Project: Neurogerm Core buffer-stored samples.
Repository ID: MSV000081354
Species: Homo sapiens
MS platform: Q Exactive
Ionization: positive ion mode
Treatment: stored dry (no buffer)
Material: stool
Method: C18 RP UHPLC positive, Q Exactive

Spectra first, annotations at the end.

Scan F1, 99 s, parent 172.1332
55.0183 / 4 <C3H3O+>; 84.0809 / 7; 89.0710 / 2; 95.0855 / 6 <C7H11+ loss of C2H7NO2>; 109.1012 / 3 <C8H13+ loss of CH5NO2>; 119.0855 / 7 <C9H11+ loss of 2 H2O + NH3>; 122.0193 / 3; 126.0914 / 8; 130.0863 / 10; 130.9664 / 2; 137.0961 / 38 <C9H13O+ loss of H2O + NH3>; 148.9770 / 6; 150.0142 / 5; 154.1227 / 100 <C9H16NO+ loss of H2O>; 155.1067 / 5 <C9H15O2+ loss of NH3>; 155.1261 / 5; 172.1332 / 57 <C9H18NO2+ precursor>
Scan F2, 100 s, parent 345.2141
70.0655 / 10 <C4H8N+>; 72.0811 / 58 <C4H10N+>; 84.0810 / 20 <C5H10N+>; 86.0964 / 82 <C5H12N+>; 87.0555 / 6 <C3H7N2O+>; 88.0392 / 5 <C3H6NO2+>; 116.0705 / 9 <C5H10NO2+>; 127.0865 / 9 <C6H11N2O+>; 129.1022 / 7 <C6H13N2O+>; 130.0860 / 5 <C6H12NO2+>; 137.1075 / 5 <C8H13N2+>; 141.1026 / 26 <C7H13N2O+>; 155.1177 / 10 <C8H15N2O+>; 158.0374 / 5; 166.1227 / 43 <C10H16NO+>; 169.0974 / 26 <C8H13N2O2+>; 183.1131 / 7 <C9H15N2O2+>; 186.1237 / 100 <C8H16N3O2+>; 200.1396 / 67 <C9H18N3O2+>; 214.1194 / 20 <C9H16N3O3+>; 228.1347 / 9 <C10H18N3O3+>; 328.1761 / 5
Scan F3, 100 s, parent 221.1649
58.0657 / 21 <C3H8N+>; 69.0700 / 3; 70.0653 / 3; 84.0809 / 5 <C5H10N+>; 86.0966 / 100 <C5H12N+>; 90.9767 / 43; 91.0543 / 24 <C7H7+>; 119.0493 / 31 <C8H7O+>; 120.0806 / 12 <C8H10N+>; 135.0441 / 9; 136.0757 / 4; 153.0916 / 3; 163.0387 / 15; 163.1232 / 29 <C10H15N2+ loss of C3H6O>; 174.9851 / 6; 175.0757 / 5; 178.0861 / 3; 178.1229 / 26 <C11H16NO+ loss of C2H5N>; 197.9998 / 3; 204.1382 / 39 <C13H18NO+ loss of NH3>; 205.1431 / 4; 221.1652 / 88 <C13H21N2O+ precursor>
Scan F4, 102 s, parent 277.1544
67.0545 / 3; 84.0808 / 3; 91.0541 / 4 <C7H7+>; 93.0700 / 7 <C7H9+>; 95.0856 / 29 <C7H11+>; 109.1012 / 4 <C8H13+>; 119.0856 / 17 <C9H11+>; 123.0553 / 80 <C6H7N2O+>; 124.0588 / 3; 137.0961 / 10 <C9H13O+>; 155.1068 / 6 <C9H15O2+>; 213.9226 / 4; 235.1700 / 3; 277.1542 / 100 <C15H21N2O3+ precursor>
Scan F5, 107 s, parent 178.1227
58.0656 / 19 <C3H8N+>; 59.0735 / 2; 91.0542 / 12 <C7H7+ loss of C4H9NO>; 118.0862 / 4; 119.0492 / 46 <C8H7O+ loss of C3H9N>; 120.0526 / 3; 155.9750 / 1; 178.1228 / 100 <C11H16NO+ precursor>
Scan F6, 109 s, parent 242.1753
84.0809 / 9 <C5H10N+>; 86.0966 / 9 <C5H12N+>; 129.1023 / 6; 138.1280 / 11 <C9H16N+>; 154.1226 / 9 <C9H16NO+ loss of C4H8O2>; 163.1232 / 7; 166.1227 / 72 <C10H16NO+ loss of C3H8O2>; 178.0499 / 3; 180.1384 / 2; 184.1332 / 100 <C10H18NO2+ loss of C3H6O>; 185.1361 / 3; 196.0970 / 3; 197.1280 / 2; 225.0756 / 3; 242.1752 / 65 <C13H24NO3+ precursor>
Scan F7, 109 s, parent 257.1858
70.0654 / 3; 84.0807 / 3; 86.0964 / 2; 98.0965 / 100 <C6H12N+>; 99.0997 / 3; 140.0688 / 2; 234.9514 / 2; 257.1859 / 37 <C13H25N2O3+ precursor>
Scan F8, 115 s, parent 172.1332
55.0183 / 4 <C3H3O+>; 89.0709 / 3; 93.0699 / 2 <C7H9+ loss of C2H9NO2>; 95.0855 / 6 <C7H11+ loss of C2H7NO2>; 109.1012 / 4 <C8H13+ loss of CH5NO2>; 119.0855 / 7 <C9H11+ loss of 2 H2O + NH3>; 122.0193 / 4; 130.9663 / 3; 137.0961 / 38 <C9H13O+ loss of H2O + NH3>; 148.9770 / 7; 150.0142 / 7; 154.1227 / 100 <C9H16NO+ loss of H2O>; 155.1066 / 5 <C9H15O2+ loss of NH3>; 155.1260 / 5; 172.1332 / 59 <C9H18NO2+ precursor>
Scan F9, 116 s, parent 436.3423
57.0704 / 11 <C4H9+>; 70.0655 / 6; 71.0859 / 15 <C5H11+>; 84.0809 / 12; 86.0966 / 11; 96.9202 / 3; 116.0707 / 11; 149.0233 / 100 <C8H5O3+>; 152.1440 / 5 <C10H18N+>; 167.0340 / 24 <C8H7O4+>; 313.2492 / 3; 324.1368 / 4; 324.1774 / 3
Scan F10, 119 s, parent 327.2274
70.0655 / 45 <C4H8N+>; 72.0811 / 32 <C4H10N+>; 81.0700 / 21 <C6H9+>; 84.0809 / 39 <C5H10N+>; 86.0602 / 69 <C4H8NO+>; 86.0965 / 36 <C5H12N+>; 110.0712 / 8; 114.0915 / 24 <C6H12NO+>; 116.0706 / 56 <C5H10NO2+>; 121.0286 / 17 <C7H5O2+>; 121.1012 / 64 <C9H13+>; 130.0865 / 16 <C6H12NO2+>; 139.1120 / 9 <C9H15O+>; 142.0863 / 90 <C7H12NO2+>; 154.1227 / 100 <C9H16NO+>; 168.1022 / 59 <C9H14NO2+>; 184.0429 / 56; 206.1544 / 22 <C13H20NO+>; 224.1645 / 72 <C13H22NO2+>; 292.1543 / 21; 309.2164 / 54 <C17H29N2O3+ loss of H2O>; 310.1644 / 17
Scan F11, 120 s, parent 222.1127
58.0656 / 45 <C3H8N+>; 70.0654 / 12 <C4H8N+>; 84.0807 / 25 <C5H10N+>; 86.0965 / 5 <C5H12N+>; 91.0542 / 12 <C7H7+>; 116.0841 / 6; 119.0492 / 44 <C8H7O+>; 120.0808 / 4 <C8H10N+>; 130.0650 / 36 <C9H8N+ loss of C3H8O3>; 133.0644 / 4; 135.0438 / 9 <C8H7O2+ loss of C4H9NO>; 144.0807 / 50 <C10H10N+ loss of C2H6O3>; 148.0759 / 15 <C9H10NO+ loss of C3H6O2>; 158.0602 / 16 <C10H8NO+ loss of C2H8O2>; 163.0385 / 21 <C9H7O3+ loss of C3H9N>; 176.0706 / 100 <C10H10NO2+ loss of C2H6O>; 176.9804 / 11; 177.0738 / 10; 178.1227 / 38 <C11H16NO+ loss of CO2>; 199.9965 / 12; 205.0493 / 4; 222.1126 / 100 <C12H16NO3+ precursor>
Scan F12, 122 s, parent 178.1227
58.0656 / 19 <C3H8N+>; 59.0734 / 2; 84.0808 / 1; 91.0542 / 11 <C7H7+ loss of C4H9NO>; 118.0862 / 2; 119.0492 / 45 <C8H7O+ loss of C3H9N>; 120.0524 / 3; 155.9748 / 2; 178.1226 / 100 <C11H16NO+ precursor>
Scan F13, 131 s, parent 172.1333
55.0183 / 4 <C3H3O+>; 67.0545 / 2 <C5H7+>; 89.0709 / 2; 93.0698 / 2 <C7H9+ loss of C2H9NO2>; 95.0855 / 6 <C7H11+ loss of C2H7NO2>; 109.1011 / 3 <C8H13+ loss of CH5NO2>; 119.0855 / 7 <C9H11+ loss of 2 H2O + NH3>; 122.0192 / 4; 130.9663 / 3; 137.0960 / 37 <C9H13O+ loss of H2O + NH3>; 148.9769 / 6; 150.0141 / 8; 154.1226 / 100 <C9H16NO+ loss of H2O>; 155.1065 / 5 <C9H15O2+ loss of NH3>; 155.1259 / 5; 172.1331 / 57 <C9H18NO2+ precursor>
Scan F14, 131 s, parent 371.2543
70.0654 / 20 <C4H8N+>; 83.0492 / 24 <C5H7O+>; 84.0809 / 24 <C5H10N+>; 86.0601 / 63 <C4H8NO+>; 86.0965 / 26 <C5H12N+>; 95.0855 / 43 <C7H11+>; 109.0647 / 19 <C7H9O+>; 109.1011 / 67 <C8H13+>; 112.0756 / 49 <C6H10NO+>; 121.1011 / 24 <C9H13+>; 142.0862 / 61 <C7H12NO2+>; 147.1168 / 47 <C11H15+>; 148.0603 / 23 <C5H10NO4+>; 152.1067 / 27 <C9H14NO+>; 165.1273 / 44 <C11H17O+>; 168.1019 / 74 <C9H14NO2+>; 212.1283 / 23 <C11H18NO3+>; 224.1642 / 23 <C13H22NO2+>; 291.2065 / 22 <C17H27N2O2+ loss of C2H8O3>; 309.2164 / 43 <C17H29N2O3+ loss of C2H6O2>; 335.2325 / 100 <C19H31N2O3+ loss of 2 H2O>; 353.2437 / 75 <C19H33N2O4+ loss of H2O>
Scan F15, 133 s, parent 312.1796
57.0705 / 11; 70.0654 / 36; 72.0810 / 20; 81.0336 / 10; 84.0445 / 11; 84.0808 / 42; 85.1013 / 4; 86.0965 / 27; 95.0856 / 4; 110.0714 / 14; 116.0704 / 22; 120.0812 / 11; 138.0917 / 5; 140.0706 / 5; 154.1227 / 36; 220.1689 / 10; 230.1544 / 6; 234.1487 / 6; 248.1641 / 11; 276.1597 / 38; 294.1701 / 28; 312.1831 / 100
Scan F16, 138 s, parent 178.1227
58.0656 / 19 <C3H8N+>; 59.0733 / 2; 88.0216 / 1; 91.0542 / 11 <C7H7+ loss of C4H9NO>; 118.0860 / 1; 119.0491 / 43 <C8H7O+ loss of C3H9N>; 120.0526 / 3; 143.0274 / 2; 155.9746 / 2; 178.1226 / 100 <C11H16NO+ precursor>
Scan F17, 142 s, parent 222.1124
58.0655 / 42 <C3H8N+>; 69.0338 / 3 <C4H5O+>; 70.0654 / 4 <C4H8N+>; 84.0810 / 16 <C5H10N+>; 86.0966 / 12 <C5H12N+>; 91.0542 / 11 <C7H7+>; 95.0857 / 5 <C7H11+>; 119.0491 / 40 <C8H7O+>; 119.0857 / 4 <C9H11+>; 135.0442 / 11 <C8H7O2+ loss of C4H9NO>; 153.9808 / 4; 159.1019 / 16; 163.0392 / 25 <C9H7O3+ loss of C3H9N>; 163.0755 / 11 <C10H11O2+ loss of C2H5NO>; 167.1181 / 5; 176.0708 / 4 <C10H10NO2+ loss of C2H6O>; 176.9808 / 16; 178.1223 / 43 <C11H16NO+ loss of CO2>; 199.9966 / 16; 204.1026 / 13 <C12H14NO2+ loss of H2O>; 205.0851 / 6 <C12H13O3+ loss of NH3>; 222.1129 / 100 <C12H16NO3+ precursor>
Scan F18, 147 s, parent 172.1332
55.0183 / 4 <C3H3O+>; 67.0545 / 2 <C5H7+>; 72.0446 / 2; 89.0710 / 3; 93.0699 / 2 <C7H9+ loss of C2H9NO2>; 95.0855 / 6 <C7H11+ loss of C2H7NO2>; 109.1012 / 4 <C8H13+ loss of CH5NO2>; 119.0855 / 7 <C9H11+ loss of 2 H2O + NH3>; 122.0192 / 5; 130.9665 / 3; 132.0035 / 2; 137.0961 / 36 <C9H13O+ loss of H2O + NH3>; 148.9771 / 8; 150.0143 / 11; 154.1227 / 100 <C9H16NO+ loss of H2O>; 155.1068 / 5 <C9H15O2+ loss of NH3>; 155.1262 / 5; 172.1332 / 58 <C9H18NO2+ precursor>
Scan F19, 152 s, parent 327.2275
70.0654 / 10 <C4H8N+>; 72.0810 / 4 <C4H10N+>; 80.0496 / 26 <C5H6N+>; 84.0809 / 8 <C5H10N+>; 86.0601 / 18 <C4H8NO+>; 86.0966 / 7 <C5H12N+>; 93.0699 / 19 <C7H9+>; 98.0600 / 69 <C5H8NO+>; 116.0706 / 4 <C5H10NO2+>; 120.0807 / 11 <C8H10N+>; 121.1012 / 84 <C9H13+>; 124.0757 / 36 <C7H10NO+>; 140.0687 / 4; 146.0600 / 12 <C9H8NO+>; 166.0861 / 5 <C9H12NO2+>; 168.1018 / 19 <C9H14NO2+>; 206.1540 / 100 <C13H20NO+>; 207.1579 / 7; 209.1286 / 10 <C11H17N2O2+>; 253.1545 / 27 <C13H21N2O3+ loss of C4H10O>; 291.2060 / 31 <C17H27N2O2+ loss of 2 H2O>; 309.2167 / 23 <C17H29N2O3+ loss of H2O>
Scan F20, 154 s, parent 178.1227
58.0656 / 16 <C3H8N+>; 59.0733 / 2; 88.0216 / 1; 91.0542 / 12 <C7H7+ loss of C4H9NO>; 119.0491 / 49 <C8H7O+ loss of C3H9N>; 120.0523 / 2; 155.9748 / 1; 178.1226 / 100 <C11H16NO+ precursor>
Scan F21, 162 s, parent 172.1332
55.0183 / 4 <C3H3O+>; 67.0546 / 3 <C5H7+>; 72.0446 / 3; 89.0709 / 4; 93.0699 / 2 <C7H9+ loss of C2H9NO2>; 95.0855 / 6 <C7H11+ loss of C2H7NO2>; 109.1012 / 5 <C8H13+ loss of CH5NO2>; 119.0855 / 7 <C9H11+ loss of 2 H2O + NH3>; 122.0191 / 9; 125.9609 / 2; 130.9664 / 4; 132.0038 / 3; 137.0960 / 39 <C9H13O+ loss of H2O + NH3>; 148.9770 / 9; 150.0142 / 16; 154.1226 / 100 <C9H16NO+ loss of H2O>; 155.1067 / 5 <C9H15O2+ loss of NH3>; 155.1259 / 5; 172.1331 / 56 <C9H18NO2+ precursor>
Scan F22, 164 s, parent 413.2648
70.0654 / 15 <C4H8N+>; 84.0808 / 11 <C5H10N+>; 86.0601 / 14 <C4H8NO+>; 86.0965 / 14 <C5H12N+>; 105.0699 / 9 <C8H9+>; 107.0854 / 10 <C8H11+>; 109.0648 / 18 <C7H9O+>; 112.0756 / 17 <C6H10NO+>; 121.1011 / 16 <C9H13+>; 124.0757 / 31 <C7H10NO+>; 142.0863 / 100 <C7H12NO2+>; 147.1169 / 25 <C11H15+>; 152.1070 / 23 <C9H14NO+>; 165.1274 / 43 <C11H17O+>; 168.1018 / 12 <C9H14NO2+>; 176.1069 / 29 <C11H14NO+>; 194.1174 / 25 <C11H16NO2+>; 250.1800 / 32 <C15H24NO2+>; 317.2222 / 20 <C19H29N2O2+ loss of C2H8O4>; 335.2325 / 40 <C19H31N2O3+ loss of C2H6O3>; 353.2445 / 17 <C19H33N2O4+ loss of C2H4O2>; 395.2539 / 19 <C21H35N2O5+ loss of H2O>
Scan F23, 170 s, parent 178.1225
58.0656 / 19 <C3H8N+>; 59.0734 / 2; 88.0216 / 1; 91.0542 / 11 <C7H7+ loss of C4H9NO>; 119.0492 / 46 <C8H7O+ loss of C3H9N>; 120.0525 / 3; 144.0677 / 1; 155.9746 / 2; 178.1226 / 100 <C11H16NO+ precursor>
Scan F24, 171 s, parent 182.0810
72.9373 / 4; 90.9475 / 2; 113.9637 / 45; 131.9742 / 23; 136.0757 / 80 <C8H10NO+ loss of CH2O2>; 137.0792 / 3; 141.9586 / 8; 159.9690 / 11; 164.0706 / 100 <C9H10NO2+ loss of H2O>; 165.0741 / 6
Scan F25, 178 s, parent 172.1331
55.0182 / 4 <C3H3O+>; 67.0545 / 3 <C5H7+>; 72.0447 / 3; 89.0709 / 5; 93.0699 / 2 <C7H9+ loss of C2H9NO2>; 95.0854 / 6 <C7H11+ loss of C2H7NO2>; 109.1012 / 6 <C8H13+ loss of CH5NO2>; 119.0856 / 7 <C9H11+ loss of 2 H2O + NH3>; 122.0192 / 11; 125.9605 / 2; 130.9664 / 4; 132.0037 / 4; 137.0961 / 36 <C9H13O+ loss of H2O + NH3>; 148.9770 / 10; 149.9403 / 2; 150.0143 / 21; 154.1227 / 100 <C9H16NO+ loss of H2O>; 155.1069 / 5 <C9H15O2+ loss of NH3>; 155.1261 / 5; 172.1332 / 55 <C9H18NO2+ precursor>

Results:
F1 (172.1332): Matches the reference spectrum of gabapentin. Formula C9H17NO2, ion [M+H]+, structure NCC1(CC(=O)O)CCCCC1.
F2 (345.2141): C15H29N4O5+; most likely C15H28N4O5 as [M+H]+. No structure assigned.
Ranked candidates for C15H28N4O5 [M+H]+: 16% Asn-Val-Ile, CCC(C)C(NC(=O)C(NC(=O)C(N)CC(N)=O)C(C)C)C(=O)O; 6% Asn-Val-Leu, CC(C)CC(NC(=O)C(NC(=O)C(N)CC(N)=O)C(C)C)C(=O)O; 78% not listed
F3 (221.1649): C13H21N2O+; most likely C13H20N2O as [M+H]+. No structure assigned.
Ranked candidates for C13H20N2O [M+H]+: 20% N-(5-aminopentyl)-2-phenylacetamide, NCCCCCNC(=O)Cc1ccccc1 (in silico); 80% not listed
F4 (277.1544): The ion is C15H21N2O3+.
F5 (178.1227): The ion is C11H16NO+.
Ranked candidates for C11H16NO [M]+: 34% (3-formylphenyl)methyl-trimethylazanium, C[N+](C)(C)Cc1cccc(C=O)c1; 27% (2-formylphenyl)methyl-trimethylazanium, C[N+](C)(C)Cc1ccccc1C=O; 16% trimethyl(phenacyl)azanium, C[N+](C)(C)CC(=O)c1ccccc1; 4% (4-formylphenyl)methyl-trimethylazanium, C[N+](C)(C)Cc1ccc(C=O)cc1; 19% not listed
F6 (242.1753): C13H24NO3+; most likely C13H23NO3 as [M+H]+. No structure assigned.
F7 (257.1858): C13H25N2O3+; most likely C13H24N2O3 as [M+H]+. No structure assigned. Likely class: Carboxylic acids and derivatives.
F8 (172.1332): Neutral formula C9H17NO2 ([M+H]+); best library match gabapentin, SMILES NCC1(CC(=O)O)CCCCC1.
F9 (436.3423): C26H46NO4+; most likely C26H42O4 as [M+NH4]+. No structure assigned.
F10 (327.2274): Level 4: C17H31N2O4+.
F11 (222.1127): The ion is C12H16NO3+.
F12 (178.1227): The ion is C11H16NO+.
Ranked candidates for C11H16NO [M]+: 18% (3-formylphenyl)methyl-trimethylazanium, C[N+](C)(C)Cc1cccc(C=O)c1; 18% (2-formylphenyl)methyl-trimethylazanium, C[N+](C)(C)Cc1ccccc1C=O; 16% trimethyl(phenacyl)azanium, C[N+](C)(C)CC(=O)c1ccccc1; 4% (4-formylphenyl)methyl-trimethylazanium, C[N+](C)(C)Cc1ccc(C=O)cc1; 44% not listed
F13 (172.1333): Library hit: gabapentin; C9H17NO2; [M+H]+; NCC1(CC(=O)O)CCCCC1.
F14 (371.2543): Ion formula probably C19H35N2O5+.
F15 (312.1796): Unassigned.
F16 (178.1227): The ion is C11H16NO+.
Ranked candidates for C11H16NO [M]+: 18% (3-formylphenyl)methyl-trimethylazanium, C[N+](C)(C)Cc1cccc(C=O)c1; 18% (2-formylphenyl)methyl-trimethylazanium, C[N+](C)(C)Cc1ccccc1C=O; 16% trimethyl(phenacyl)azanium, C[N+](C)(C)CC(=O)c1ccccc1; 4% (4-formylphenyl)methyl-trimethylazanium, C[N+](C)(C)Cc1ccc(C=O)cc1; 44% not listed
F17 (222.1124): The ion is C12H16NO3+.
F18 (172.1332): [M+H]+ of gabapentin (C9H17NO2); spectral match. NCC1(CC(=O)O)CCCCC1
F19 (327.2275): C17H31N2O4+; most likely C17H30N2O4 as [M+H]+. No structure assigned.
F20 (178.1227): The ion is C11H16NO+.
Ranked candidates for C11H16NO [M]+: 34% (3-formylphenyl)methyl-trimethylazanium, C[N+](C)(C)Cc1cccc(C=O)c1; 27% (2-formylphenyl)methyl-trimethylazanium, C[N+](C)(C)Cc1ccccc1C=O; 16% trimethyl(phenacyl)azanium, C[N+](C)(C)CC(=O)c1ccccc1; 4% (4-formylphenyl)methyl-trimethylazanium, C[N+](C)(C)Cc1ccc(C=O)cc1; 19% not listed
F21 (172.1332): Putatively gabapentin (C9H17NO2, [M+H]+): NCC1(CC(=O)O)CCCCC1 Isomers are not excluded.
F22 (413.2648): Ion formula probably C21H37N2O6+.
F23 (178.1225): The ion is C11H16NO+. Likely class: Benzene and substituted derivatives.
Ranked candidates for C11H16NO [M]+: 34% (3-formylphenyl)methyl-trimethylazanium, C[N+](C)(C)Cc1cccc(C=O)c1; 27% (2-formylphenyl)methyl-trimethylazanium, C[N+](C)(C)Cc1ccccc1C=O; 16% trimethyl(phenacyl)azanium, C[N+](C)(C)CC(=O)c1ccccc1; 4% (4-formylphenyl)methyl-trimethylazanium, C[N+](C)(C)Cc1ccc(C=O)cc1; 19% not listed
F24 (182.0810): C9H12NO3+; most likely C9H11NO3 as [M+H]+. No structure assigned.
F25 (172.1331): Formula C9H17NO2, ion [M+H]+. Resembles gabapentin (NCC1(CC(=O)O)CCCCC1) but not peak for peak; possibly an isomer.
